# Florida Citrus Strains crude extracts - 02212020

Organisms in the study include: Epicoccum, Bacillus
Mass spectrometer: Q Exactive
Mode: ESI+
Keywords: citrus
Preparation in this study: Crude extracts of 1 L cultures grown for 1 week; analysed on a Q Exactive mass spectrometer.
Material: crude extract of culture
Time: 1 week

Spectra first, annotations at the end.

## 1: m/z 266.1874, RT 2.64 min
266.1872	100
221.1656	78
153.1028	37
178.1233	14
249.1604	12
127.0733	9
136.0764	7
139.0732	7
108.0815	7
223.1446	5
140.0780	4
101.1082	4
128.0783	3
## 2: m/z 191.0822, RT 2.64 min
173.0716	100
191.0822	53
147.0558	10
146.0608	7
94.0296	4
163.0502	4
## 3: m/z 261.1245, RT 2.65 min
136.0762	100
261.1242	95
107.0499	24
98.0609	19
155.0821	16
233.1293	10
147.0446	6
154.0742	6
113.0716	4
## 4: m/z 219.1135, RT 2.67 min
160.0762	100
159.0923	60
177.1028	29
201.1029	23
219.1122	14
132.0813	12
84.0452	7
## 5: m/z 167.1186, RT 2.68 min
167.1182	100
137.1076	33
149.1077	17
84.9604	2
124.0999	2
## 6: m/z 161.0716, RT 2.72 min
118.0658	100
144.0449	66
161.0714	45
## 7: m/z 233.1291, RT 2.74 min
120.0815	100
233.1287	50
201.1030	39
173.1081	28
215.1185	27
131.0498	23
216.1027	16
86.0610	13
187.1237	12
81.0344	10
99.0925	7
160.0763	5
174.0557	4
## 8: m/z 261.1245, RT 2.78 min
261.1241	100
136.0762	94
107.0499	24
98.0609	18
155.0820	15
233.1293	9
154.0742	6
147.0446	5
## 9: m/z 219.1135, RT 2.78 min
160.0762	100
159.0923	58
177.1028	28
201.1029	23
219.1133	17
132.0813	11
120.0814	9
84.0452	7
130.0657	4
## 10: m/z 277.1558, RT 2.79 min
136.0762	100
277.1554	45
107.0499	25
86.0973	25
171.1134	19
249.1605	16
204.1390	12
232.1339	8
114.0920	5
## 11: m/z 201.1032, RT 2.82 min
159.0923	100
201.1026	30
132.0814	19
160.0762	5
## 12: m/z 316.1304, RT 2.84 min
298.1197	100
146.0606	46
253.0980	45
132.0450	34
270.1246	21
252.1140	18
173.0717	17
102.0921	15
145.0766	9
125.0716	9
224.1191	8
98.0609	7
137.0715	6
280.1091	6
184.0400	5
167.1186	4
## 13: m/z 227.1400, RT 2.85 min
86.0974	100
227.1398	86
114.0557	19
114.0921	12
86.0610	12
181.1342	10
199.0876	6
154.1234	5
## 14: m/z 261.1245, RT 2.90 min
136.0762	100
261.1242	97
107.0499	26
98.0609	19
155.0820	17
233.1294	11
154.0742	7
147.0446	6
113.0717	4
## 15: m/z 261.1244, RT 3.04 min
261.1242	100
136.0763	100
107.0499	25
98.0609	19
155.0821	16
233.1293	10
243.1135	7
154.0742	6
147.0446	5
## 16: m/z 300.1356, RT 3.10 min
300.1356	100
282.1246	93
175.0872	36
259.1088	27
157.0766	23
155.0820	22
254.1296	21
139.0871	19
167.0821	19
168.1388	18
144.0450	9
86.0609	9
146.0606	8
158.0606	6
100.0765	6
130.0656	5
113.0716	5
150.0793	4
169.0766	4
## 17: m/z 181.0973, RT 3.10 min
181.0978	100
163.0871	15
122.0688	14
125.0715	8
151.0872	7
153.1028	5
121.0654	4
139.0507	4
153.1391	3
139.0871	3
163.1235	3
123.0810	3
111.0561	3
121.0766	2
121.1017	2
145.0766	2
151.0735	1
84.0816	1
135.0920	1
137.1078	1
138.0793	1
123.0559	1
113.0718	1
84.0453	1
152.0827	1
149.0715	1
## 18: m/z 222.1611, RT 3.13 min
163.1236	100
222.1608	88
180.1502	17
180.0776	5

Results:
1 (266.1874): Tentative composition C14H24N3O2+. Confidence 0.82.
Peak assignments: 101.1082 C5H13N2+; 108.0815 C7H10N+; 136.0764 C8H10NO+; 153.1028 C8H13N2O+; 178.1233 C11H16NO+ (C3H8N2O lost); 221.1656 C13H21N2O+ (CH3NO lost); 223.1446 C12H19N2O2+ (C2H5N lost); 249.1604 C14H21N2O2+ (NH3 lost); 266.1872 precursor
2 (191.0822): The ion is C10H11N2O2+. Confidence 1.00.
Peak assignments: 94.0296 C5H4NO+ (C5H7NO lost); 146.0608 C9H8NO+ (CH3NO lost); 147.0558 C8H7N2O+ (C2H4O lost); 163.0502 C8H7N2O2+ (C2H4 lost); 173.0716 C10H9N2O+ (H2O lost); 191.0822 precursor
3 (261.1245): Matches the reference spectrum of cyclo(tyrosyl-prolyl). Formula C14H16N2O3, ion [M+H]+, structure C1(=O)C(Cc2ccc(O)cc2)N=C(O)C2CCCN12. (Organic acids and derivatives > Carboxylic acids and derivatives).
Peak assignments: 98.0609 C5H8NO+; 107.0499 C7H7O+ hydroxybenzyl; 113.0716 C5H9N2O+; 136.0762 C8H10NO+ tyrosine immonium; 147.0446 C9H7O2+; 155.0821 C7H11N2O2+ (piece *C1N=C(O)C2CCCN2C1=O); 233.1293 C13H17N2O2+ (CO lost); 261.1242 precursor
4 (219.1135): C12H15N2O2+; most likely C12H14N2O2 as [M+H]+. No structure assigned. Class: Indoles and derivatives. Confidence 1.00.
Possible structures for C12H14N2O2 [M+H]+ (probability): N-Acetylserotonin, CC(=O)NCCc1c[nH]c2ccc(O)cc12 0.11; 3a-acetoxyl-1,2,3,3a,8,8a-hexahydropyrrolo-[2,3-b]indol, CC(=O)OC12CCNC1Nc1ccccc12 0.03; something else 0.86
Peak assignments: 84.0452 C4H6NO+; 132.0813 C9H10N+ (C3H5NO2 lost); 159.0923 C10H11N2+ (C2H4O2 lost); 160.0762 C10H10NO+ (C2H5NO lost); 177.1028 C10H13N2O+ (C2H2O lost); 201.1029 C12H13N2O+ (H2O lost); 219.1122 precursor
5 (167.1186): The ion is C9H15N2O+.
Peak assignments: 137.1076 C8H13N2+ (CH2O lost); 149.1077 C9H13N2+ (H2O lost); 167.1182 precursor
6 (161.0716): C9H9N2O+; most likely C9H8N2O as [M+H]+. No structure assigned. Class: Indoles and derivatives.
Possible structures for C9H8N2O [M+H]+ (probability): 1H-indole-3-carboxamide, NC(=O)c1c[nH]c2ccccc12 0.19; something else 0.81
Peak assignments: 118.0658 C8H8N+ (HNCO lost); 144.0449 C9H6NO+ (NH3 lost); 161.0714 precursor
7 (233.1291): The ion is C13H17N2O2+.
Peak assignments: 81.0344 C5H5O+; 86.0610 C4H8NO+; 99.0925 C5H11N2+; 120.0815 C8H10N+; 131.0498 C9H7O+; 160.0763 C10H10NO+ (C3H7NO lost); 173.1081 C11H13N2+ (C2H4O2 lost); 174.0557 C10H8NO2+ (C3H9N lost); 187.1237 C12H15N2+ (CH2O2 lost); 201.1030 C12H13N2O+ (CH4O lost); 215.1185 C13H15N2O+ (H2O lost); 216.1027 C13H14NO2+ (NH3 lost); 233.1287 precursor
8 (261.1245): C14H16N2O3, seen as [M+H]+. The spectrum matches cyclo(tyrosyl-prolyl), O=C1C(Cc2ccc(O)cc2)N=C(O)C2CCCN12 (MSI level 2). Compound class: Organic acids and derivatives / Carboxylic acids and derivatives.
Peak assignments: 98.0609 C5H8NO+; 107.0499 C7H7O+ hydroxybenzyl; 136.0762 C8H10NO+ tyrosine immonium; 147.0446 C9H7O2+; 155.0820 C7H11N2O2+ (piece *C1N=C(O)C2CCCN2C1=O); 233.1293 C13H17N2O2+ (CO lost); 261.1241 precursor
9 (219.1135): C12H15N2O2+; most likely C12H14N2O2 as [M+H]+. No structure assigned. Class: Indoles and derivatives.
Possible structures for C12H14N2O2 [M+H]+ (probability): N-Acetylserotonin, CC(=O)NCCc1c[nH]c2ccc(O)cc12 0.11; 3a-acetoxyl-1,2,3,3a,8,8a-hexahydropyrrolo-[2,3-b]indol, CC(=O)OC12CCNC1Nc1ccccc12 0.03; something else 0.86
Peak assignments: 84.0452 C4H6NO+; 120.0814 C8H10N+ (C4H5NO2 lost); 130.0657 C9H8N+ (C3H7NO2 lost); 132.0813 C9H10N+ (C3H5NO2 lost); 159.0923 C10H11N2+ (C2H4O2 lost); 160.0762 C10H10NO+ (C2H5NO lost); 177.1028 C10H13N2O+ (C2H2O lost); 201.1029 C12H13N2O+ (H2O lost); 219.1133 precursor
10 (277.1558): C15H20N2O3, seen as [M+H]+. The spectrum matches Cyclo(Tyr-Leu), c1cc(CC2NC(=O)C(CC(C)C)NC2=O)ccc1O (MSI level 2). Regioisomers cannot be ruled out by MS2. Belongs to Organic acids and derivatives / Carboxylic acids and derivatives.
Peak assignments: 86.0973 C5H12N+; 107.0499 C7H7O+; 114.0920 C6H12NO+; 136.0762 C8H10NO+; 171.1134 C8H15N2O2+; 204.1390 C13H18NO+ (C2H3NO2 lost); 232.1339 C14H18NO2+ (CH3NO lost); 249.1605 C14H21N2O2+ (CO lost); 277.1554 precursor
11 (201.1032): The ion is C12H13N2O+. Confidence 0.99.
Peak assignments: 132.0814 C9H10N+ (C3H3NO lost); 159.0923 C10H11N2+ (C2H2O lost); 160.0762 C10H10NO+ (C2H3N lost); 201.1026 precursor
12 (316.1304): C16H18N3O4+; most likely C16H17N3O4 as [M+H]+. No structure assigned.
Possible structures for C16H17N3O4 [M+H]+ (probability): Asperochramide D, O=C1NC(CC2(O)C(=O)Nc3ccccc32)C(=O)N2CCCC12 0.34; O=C1C2CC3(O)c4cccc(O)c4NC3N2C(=O)C2CCCN12 (in silico) 0.03; something else 0.63
Peak assignments: 98.0609 C5H8NO+; 102.0921 C5H12NO+; 125.0716 C6H9N2O+; 132.0450 C8H6NO+; 137.0715 C7H9N2O+; 145.0766 C9H9N2+; 146.0606 C9H8NO+; 173.0717 C10H9N2O+; 184.0400 C11H6NO2+; 224.1191 C14H14N3+ (C2H4O4 lost); 252.1140 C15H14N3O+ (CH2O2 + H2O lost); 253.0980 C15H13N2O2+ (CH5NO2 lost); 270.1246 C15H16N3O2+ (CH2O2 lost); 280.1091 C16H14N3O2+ (2 H2O lost); 298.1197 C16H16N3O3+ (H2O lost)
13 (227.1400): C11H19N2O3+; most likely C11H18N2O3 as [M+H]+. No structure assigned. Class: Carboxylic acids and derivatives.
Possible structures for C11H18N2O3 [M+H]+ (probability): CC(C)CC1NC(=O)C2C(O)CCN2C1=O 0.07; cyclo(L-Leu-L-4-Hyp), CC(C)CC1NC(=O)C2CC(O)CN2C1=O 0.06; CC(C)CC1N=C(O)C2CCC(O)N2C1=O 0.04; something else 0.83
Peak assignments: 86.0610 C4H8NO+; 86.0974 C5H12N+; 114.0557 C5H8NO2+; 114.0921 C6H12NO+; 154.1234 C9H16NO+ (C2H3NO2 lost); 181.1342 C10H17N2O+ (CH2O2 lost); 227.1398 precursor
14 (261.1245): [M+H]+, C14H16N2O3, O=C1C(Cc2ccc(O)cc2)N=C(O)C2CCCN12, cyclo(tyrosyl-prolyl) [level 2]. Compound class: Organic acids and derivatives / Carboxylic acids and derivatives.
Peak assignments: 98.0609 C5H8NO+; 107.0499 C7H7O+ hydroxybenzyl; 113.0717 C5H9N2O+; 136.0762 C8H10NO+ tyrosine immonium; 147.0446 C9H7O2+; 155.0820 C7H11N2O2+ (piece *C1N=C(O)C2CCCN2C1=O); 233.1294 C13H17N2O2+ (CO lost); 261.1242 precursor
15 (261.1244): Formula C14H16N2O3, ion [M+H]+. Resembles cyclo(tyrosyl-prolyl) (O=C1C(Cc2ccc(O)cc2)N=C(O)C2CCCN12) but not peak for peak; possibly an isomer. Belongs to Carboxylic acids and derivatives.
Peak assignments: 98.0609 C5H8NO+; 107.0499 C7H7O+; 136.0763 C8H10NO+; 147.0446 C9H7O2+; 155.0821 C7H11N2O2+; 233.1293 C13H17N2O2+ (CO lost); 261.1242 precursor
16 (300.1356): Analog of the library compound (CC(C)CC1NC(=O)C2CC3(O)c4ccccc4NC3N2C1=O); mass difference -16.0313, -CH4. 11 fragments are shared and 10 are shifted. Ion C16H18N3O3+, neutral C16H17N3O3. Treat the relationship as a lead only.
Peak assignments: 130.0656 C9H8N+; 139.0871 C7H11N2O+; 144.0450 C9H6NO+; 146.0606 C9H8NO+; 155.0820 C7H11N2O2+; 157.0766 C10H9N2+; 158.0606 C10H8NO+; 167.0821 C8H11N2O2+; 169.0766 C11H9N2+; 175.0872 C10H11N2O+; 254.1296 C15H16N3O+ (CH2O2 lost); 282.1246 C16H16N3O2+ (H2O lost); 300.1356 precursor
17 (181.0973): The ion is C9H13N2O2+.
Peak assignments: 84.0453 C4H6NO+ (C5H7NO lost); 84.0816 C5H10N+ (C4H3NO2 lost); 111.0561 C5H7N2O+ (C4H6O lost); 113.0718 C5H9N2O+ (C4H4O lost); 121.0654 C8H9O+ (CH4N2O lost); 121.0766 C7H9N2+ (C2H4O2 lost); 123.0559 C6H7N2O+ (C3H6O lost); 123.0810 C8H11O+ (CH2N2O lost); 125.0715 C6H9N2O+ (C3H4O lost); 135.0920 C8H11N2+ (CH2O2 lost); 137.1078 C8H13N2+ (CO2 lost); 139.0507 C6H7N2O2+ (C3H6 lost); 139.0871 C7H11N2O+ (C2H2O lost); 145.0766 C9H9N2+ (2 H2O lost); 149.0715 C8H9N2O+ (CH4O lost); 151.0872 C8H11N2O+ (CH2O lost); 153.1028 C8H13N2O+ (CO lost); 163.0871 C9H11N2O+ (H2O lost); 181.0978 precursor
18 (222.1611): C12H20N3O+; most likely C12H19N3O as [M+H]+. No structure assigned.
Peak assignments: 163.1236 C10H15N2+ (C2H5NO lost); 180.1502 C10H18N3+ (C2H2O lost); 222.1608 precursor
